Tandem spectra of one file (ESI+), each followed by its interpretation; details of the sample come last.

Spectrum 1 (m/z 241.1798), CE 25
223.1697 1000 "C14H23O2+",
102.1280 493,
97.1020 386 "C7H13+",
96.9930 379,
95.0862 498 "C7H11+"
Assignment: The ion is C14H25O3+. (p = 0.93). RT = 23.6 min.
Chance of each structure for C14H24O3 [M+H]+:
  5-hydroxy-3,4-dimethyl-5-octylfuran-2-one, CCCCCCCCC1(O)OC(=O)C(C)=C1C (12%)
  7,7,9,9-tetramethyl-1-oxaspiro[4.5]decane-4-carboxylic acid, CC1(C)CC(C)(C)CC2(C1)OCCC2C(=O)O (7%)
  none of these (81%)

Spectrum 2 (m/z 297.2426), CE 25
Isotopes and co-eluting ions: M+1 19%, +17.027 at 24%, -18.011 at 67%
286.8946 179,
279.2325 1000 "C18H31O2+",
261.2217 282 "C18H29O+",
243.2102 250,
131.9348 179,
109.1022 223 "C8H13+",
95.0858 416 "C7H11+",
81.0703 406 "C6H9+"
Assignment: The ion is C18H33O3+. (p = 1.00). RT = 23.8 min

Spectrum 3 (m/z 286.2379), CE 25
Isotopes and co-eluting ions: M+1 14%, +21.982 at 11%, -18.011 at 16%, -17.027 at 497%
269.2104 421,
251.2011 1000 "C16H27O2+",
131.0696 307
Assignment: The ion is C16H32NO3+. (p = 0.96). RT = 23.6 min.
Chance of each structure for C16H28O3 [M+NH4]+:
  3-oxo-2-pentyl-cyclopentanehexanoic acid, CCCCCC1C(=O)CCC1CCCCCC(=O)O (12%)
  Pseudopyronine A, CCCCCCC1=C(O)CC(CCCCC)OC1=O (3%)
  none of these (85%)

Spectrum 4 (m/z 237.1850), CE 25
237.1859 1000 "C15H25O2+ precursor",
219.2101 606,
135.1170 342 "C10H15+",
95.0863 653 "C7H11+",
93.0708 387 "C7H9+",
81.0706 498 "C6H9+"
Assignment: The ion is C15H25O2+. (p = 1.00). RT = 23.2 min.
Chance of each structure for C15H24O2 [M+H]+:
  Latia luciferin, CC(=COC=O)CCC1=C(C)CCCC1(C)C (24%)
  none of these (76%)

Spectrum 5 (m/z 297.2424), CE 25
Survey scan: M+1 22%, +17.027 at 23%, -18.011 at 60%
279.2324 1000 "C18H31O2+",
261.2209 237,
243.2101 142,
181.1214 156,
177.1649 181 "C13H21+",
167.1414 132,
135.1165 161,
121.1018 324 "C9H13+",
109.1019 265 "C8H13+",
95.0862 398 "C7H11+",
85.1019 217 "C6H13+",
81.0706 192 "C6H9+",
80.9485 216
Assignment: The ion is C18H33O3+. (p = 1.00). RT = 23.9 min

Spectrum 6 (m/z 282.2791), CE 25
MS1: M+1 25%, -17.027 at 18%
282.2794 1000 "C18H36NO+ precursor",
247.2432 276 "C18H31+",
226.7817 188,
107.0859 199 "C8H11+",
90.9769 229
Assignment: The ion is C18H36NO+. (p = 0.94). RT = 23.3 min

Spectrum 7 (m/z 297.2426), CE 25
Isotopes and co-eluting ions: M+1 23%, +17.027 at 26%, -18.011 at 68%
297.2436 263 "C18H33O3+ precursor",
279.2324 1000 "C18H31O2+",
121.1018 210 "C9H13+",
109.1021 326 "C8H13+",
96.9875 148,
95.0861 256 "C7H11+",
94.0635 148,
85.1015 207 "C6H13+",
81.0707 304 "C6H9+",
80.9480 159
Assignment: The ion is C18H33O3+. (p = 1.00). RT = 23.6 min

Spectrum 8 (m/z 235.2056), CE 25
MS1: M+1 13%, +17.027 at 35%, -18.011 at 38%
235.2065 1000 "C16H27O+ precursor",
217.1955 420 "C16H25+",
160.1609 281,
81.0709 437 "C6H9+"
Assignment: The ion is C16H27O+. (p = 0.94). RT = 23.5 min.
Chance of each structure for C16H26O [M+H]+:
  C=C1C2CC(CC2C2CCCC(O)C2)C1(C)C (24%)
  2-(cyclohepten-1-yl)-1-cyclohept-3-en-1-ylethanol, OC(CC1=CCCCCC1)C1CC=CCCC1 (12%)
  CC12CCCC3CC1C1(CCCC1)C(O)C32C (4%)
  none of these (60%)

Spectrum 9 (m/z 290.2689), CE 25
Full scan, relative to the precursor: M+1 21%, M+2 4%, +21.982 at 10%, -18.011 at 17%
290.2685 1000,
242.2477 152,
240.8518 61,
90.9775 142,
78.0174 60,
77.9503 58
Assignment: Unassigned. RT = 23.8 min

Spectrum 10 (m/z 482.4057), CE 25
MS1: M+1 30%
341.2544 464,
283.1761 759 "C12H27O7+",
253.8023 475,
153.8632 515,
133.0862 688,
89.0603 1000
Assignment: C25H56NO7+; most likely C25H52O7 as [M+NH4]+. No structure assigned. Likely class: Organooxygen compounds. (p = 0.94). RT = 23.2 min.
Chance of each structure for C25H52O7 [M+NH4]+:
  CCCCCCCCCCCCCOCCOCCOCCOCCOCCOCCO (30%)
  CCCCCCCCCCCC(C)OCCOCCOCCOCCOCCOCCO (in silico) (4%)
  CC(C)CCCCCCCCCCOCCOCCOCCOCCOCCOCCO (3%)
  none of these (63%)

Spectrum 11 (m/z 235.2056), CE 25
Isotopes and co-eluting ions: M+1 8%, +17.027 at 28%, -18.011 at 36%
235.2067 1000 "C16H27O+ precursor",
217.1957 765 "C16H25+",
147.1175 389 "C11H15+",
121.1014 373 "C9H13+",
109.0775 346,
81.0702 320 "C6H9+"
Assignment: The ion is C16H27O+. (p = 0.96). RT = 23.6 min

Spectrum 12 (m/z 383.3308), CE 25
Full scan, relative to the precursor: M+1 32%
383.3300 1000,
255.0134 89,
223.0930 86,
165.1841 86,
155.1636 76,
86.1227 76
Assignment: No confident match or formula. RT = 23.3 min

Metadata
Sample origin: Homo sapiens
Mass spectrometer: Thermo Q Exactive Orbitrap
Sample: a blank or control run
This injection: medium: DMEM with 10% fetal bovine serum; material: renal cancer cells; extract: methanol-chloroform lipid extraction; genotype: control shRNA (shNC); method: positive ion mode; strain: RCC4
Data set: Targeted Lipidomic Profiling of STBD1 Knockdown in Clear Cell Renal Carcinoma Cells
